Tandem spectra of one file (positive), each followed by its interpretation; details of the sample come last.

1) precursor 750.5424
strong (>30%): 609.5237 [C41H69O3+] 610.5259
medium (5-30%): 85.1010 [C6H13+] 184.0701 293.2118 [C18H29O3+] 354.2821 383.3300 [C27H43O+] 384.3366 389.2985 397.2747 611.5300 704.4769
weak (<5%): 107.0882 121.1009 [C9H13+] 127.1467 [C9H19+] 385.2784
ID: Ion formula C43H77NO7P+; adduct and structure open. Likely class: Glycerophospholipids. tR 9.5 min.

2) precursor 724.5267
strong (>30%): 361.2727 [C23H37O3+] 364.2615
medium (5-30%): 119.0860 [C9H11+] 131.0848 [C10H11+] 133.1007 [C10H13+] 184.0743 203.1781 [C15H23+] 266.2840 [C18H36N+] 269.2228 279.2648 330.2762 [C22H36NO+] 362.2763 365.2625 583.5061 [C39H67O3+]
weak (<5%): 93.0687 [C7H9+] 107.0860 [C8H11+] 135.1161 [C10H15+] 171.1145 363.2791 438.2959 [C21H45NO6P+] 584.5093
ID: Ion formula C41H75NO7P+; adduct and structure open. tR 9.5 min.

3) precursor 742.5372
strong (>30%): 601.5185 [C39H69O4+] 602.5215
medium (5-30%): 135.1163 [C10H15+] 184.0726 263.2381 265.2519 [C18H33O+] 308.2924 [C20H38NO+] 337.2721 [C21H37O3+] 603.5277
weak (<5%): 95.0867 109.1021 306.2762 [C20H36NO+]
ID: Ion formula C41H77NO8P+; adduct and structure open. Likely class: Glycerophospholipids. tR 9.5 min.

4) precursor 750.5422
strong (>30%): 609.5229 [C41H69O3+] 610.5252
medium (5-30%): 184.0712 201.1670 293.2068 354.2792 [C24H36NO+] 383.3289 [C27H43O+] 384.3347 611.5298
weak (<5%): 98.9863 109.1011 [C8H13+] 225.2571 [C16H33+] 281.2830 [C19H37O+] 651.4509 [C41H64O4P+] 704.4793
ID: Ion formula C43H77NO7P+; adduct and structure open. Likely class: Glycerophospholipids. tR 9.6 min.

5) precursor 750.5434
strong (>30%): 609.5233 [C41H69O3+] 610.5258
medium (5-30%): 184.0715 354.2787 [C24H36NO+] 383.3301 [C27H43O+] 384.3368 611.5240
weak (<5%): 145.1016 [C11H13+] 355.2841 [C21H39O4+]
ID: Ion formula C43H77NO7P+; adduct and structure open. Likely class: Glycerophospholipids. tR 9.6 min.

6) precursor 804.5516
strong (>30%): 184.0724 621.4849
medium (5-30%): 146.9807 185.0750 599.5085 622.4894 623.4975 745.4769 [C43H70O8P+] 746.4781 747.4890 [C43H72O8P+] 804.5497 [precursor]
ID: Lipid PC 38:7 (C46H78NO8P, [M+H]+); chains and positions are not fixed. tR 9.6 min.

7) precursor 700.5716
strong (>30%): 184.0720 264.2662 [C18H34N+]
medium (5-30%): 252.2650 265.2716 282.2783 [C18H36NO+] 283.2854 299.0628 359.0315 682.5586 [C40H76NO7+]
weak (<5%): 223.0591 [C11H11O5+] 355.0629 502.5022 520.5105 [C34H66NO2+]
ID: Lipid: HexCer 18:1;O2/16:0 (C40H77NO8, [M+H]+). Double-bond positions are not determined. tR 9.7 min.

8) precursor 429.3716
strong (>30%): 165.0904 [C10H13O2+]
medium (5-30%): 121.0993 135.0793 [C9H11O+] 137.0971 149.0949 [C10H13O+] 151.0747 [C9H11O2+] 163.1115 [C11H15O+] 166.0939 173.0948 [C12H13O+] 175.1116 [C12H15O+] 177.0897 [C11H13O2+] 187.1452 190.0987 191.1073 [C12H15O2+] 201.1267 [C14H17O+] 203.1052 [C13H15O2+] 205.1203 [C13H17O2+] 206.1255 219.1347 233.1537 [C15H21O2+] 429.3709 [precursor]
weak (<5%): 179.1051 [C11H15O2+]
ID: Ion formula C29H49O2+; adduct and structure open. Likely class: Prenol lipids. tR 9.7 min.
Possible structures for C29H48O2 [M+H]+ (probability): Cc1c(C)c2c(c(C)c1O)CCC(C)(C=CCC(C)CCCC(C)CCCC(C)C)O2: 0.26; not listed: 0.74

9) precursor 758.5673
strong (>30%): 184.0721
medium (5-30%): 185.0730
weak (<5%): 369.3527 [C27H45+]
ID: [M+H]+ of PC 34:2, C42H80NO8P (rule-based lipid annotation). tR 10.1 min.

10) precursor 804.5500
strong (>30%): 146.9818 [C2H5NaO4P+] 184.0728 621.4837 623.4965 745.4757 [C41H71NaO8P+] 801.5832
medium (5-30%): 164.9973 185.0742 313.2709 [C19H37O3+] 599.5041 600.5087 601.5204 602.5208 622.4875 624.5016 629.4103 [C32H63NaO8P+] 746.4814 747.4890 [C41H73NaO8P+] 800.5740 802.5332 802.5924 804.5504 [precursor]
ID: Ion formula C44H80NNaO8P+; adduct and structure open. tR 10.2 min.

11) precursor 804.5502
strong (>30%): 146.9811 [C2H5NaO4P+] 184.0718 621.4855 745.4805 [C41H71NaO8P+] 747.4947 804.5509 [precursor]
medium (5-30%): 147.1214 164.9923 [C2H7NaO5P+] 185.0747 313.2653 441.2341 599.4967 600.5095 601.5220 622.4893 623.5011 624.5055 746.4818 [C41H72NaO8P+•] 748.4923 801.5786 802.5674
weak (<5%): 489.2553 [C22H43NaO8P+]
ID: Ion formula C44H80NNaO8P+; adduct and structure open. tR 10.2 min.

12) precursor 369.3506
strong (>30%): 95.0872 109.1018 [C8H13+] 119.0854 [C9H11+] 133.1019 135.1165 [C10H15+] 147.1163 [C11H15+] 161.1322 [C12H17+] 369.3505 [precursor]
medium (5-30%): 91.0529 [C7H7+] 93.0700 [C7H9+] 105.0704 [C8H9+] 107.0856 [C8H11+] 121.1019 131.0845 [C10H11+] 149.1315 [C11H17+] 159.1157 [C12H15+] 175.1488 187.1450 189.1623 [C14H21+] 201.1601 215.1805 259.2446
ID: Ion formula C27H45+; adduct and structure open. Likely class: Steroids and steroid derivatives. tR 10.3 min.

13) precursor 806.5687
strong (>30%): 184.0721 621.4803 [C34H70O7P+]
medium (5-30%): 146.9809 185.0754 601.5209 623.5000 624.5136 745.4761 747.4877 748.4955 804.5541 806.5651 [precursor]
weak (<5%): 622.4821
ID: Likely formula C46H80NO8P ([M+H]+, ion C46H81NO8P+). Likely class: Glycerophospholipids. tR 10.5 min.

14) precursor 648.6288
strong (>30%): 264.2660 [C18H34N+]
medium (5-30%): 252.2655 265.2715 282.2777 [C18H36NO+]
ID: ceramide; Cer 18:1;O2/24:1; C42H81NO3; [M+H]+. tR 10.6 min.

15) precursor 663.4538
strong (>30%): 439.2042 [C26H32O4P+] 495.2638 [C30H40O4P+] 496.2698 551.3282 [C34H48O4P+] 607.3913 [C38H56O4P+]
medium (5-30%): 383.1390 [C22H24O4P+] 440.2091 552.3297 553.3300 608.3913 663.4503 [precursor]
ID: Putatively Tris(2,4-di-tert-butylphenyl)phosphate (C42H63O4P, [M+H]+): CC(C)(C)c1ccc(OP(=O)(Oc2ccc(C(C)(C)C)cc2C(C)(C)C)Oc2ccc(C(C)(C)C)cc2C(C)(C)C)c(C(C)(C)C)c1. tR 10.7 min.

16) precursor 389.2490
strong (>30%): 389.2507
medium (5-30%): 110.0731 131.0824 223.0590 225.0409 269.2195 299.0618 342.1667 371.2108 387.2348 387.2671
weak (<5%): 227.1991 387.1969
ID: No confident match or formula. tR 10.9 min.

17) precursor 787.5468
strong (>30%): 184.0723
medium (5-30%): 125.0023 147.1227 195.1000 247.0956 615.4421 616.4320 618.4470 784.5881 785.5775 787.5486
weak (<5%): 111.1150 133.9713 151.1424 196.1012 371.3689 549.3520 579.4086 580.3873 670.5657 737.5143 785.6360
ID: Not annotated. tR 11.4 min.

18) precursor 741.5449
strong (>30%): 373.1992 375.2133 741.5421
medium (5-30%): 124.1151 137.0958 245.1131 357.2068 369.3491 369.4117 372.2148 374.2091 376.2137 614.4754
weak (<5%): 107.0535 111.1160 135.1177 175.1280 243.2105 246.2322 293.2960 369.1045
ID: Unknown. tR 11.4 min.

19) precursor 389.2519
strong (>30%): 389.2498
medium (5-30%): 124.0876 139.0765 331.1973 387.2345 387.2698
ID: No confident match or formula. tR 11.4 min.

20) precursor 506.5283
strong (>30%): 268.2986 [C18H38N+] 506.5286 [precursor]
medium (5-30%): 239.2395 256.2618 [C16H34NO+] 269.3042
weak (<5%): 257.2699 270.3074
ID: Ion formula C34H68NO+; adduct and structure open. Likely class: Fatty Acyls. tR 11.8 min.

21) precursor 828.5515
strong (>30%): 146.9818 [C2H5NaO4P+] 184.0726 645.4840 646.4896 647.4994 769.4769 [C43H71NaO8P+] 771.4910 [C43H73NaO8P+] 828.5521 [precursor]
medium (5-30%): 164.9922 [C2H7NaO5P+] 337.2714 339.2858 [C19H40NaO3+] 489.2393 623.5070 624.5027 625.5192 [C41H69O4+] 648.5029 649.5136 770.4797 772.4924 773.5053
weak (<5%): 305.9792
ID: Ion formula C46H80NNaO8P+; adduct and structure open. Likely class: Glycerophospholipids. tR 12.1 min.

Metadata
Organism: Mus musculus
Mass spectrometer: impact
Sample metadata: method: C18 RP-UHPLC, Bruker Maxis Impact, positive ESI; extract: methanol-water (1:1); material: caecum tissue; health: colorectal cancer
Data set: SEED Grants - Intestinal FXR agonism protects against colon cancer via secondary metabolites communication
Tags: SEED Grants, Mouse, GNPS, Metabolomics
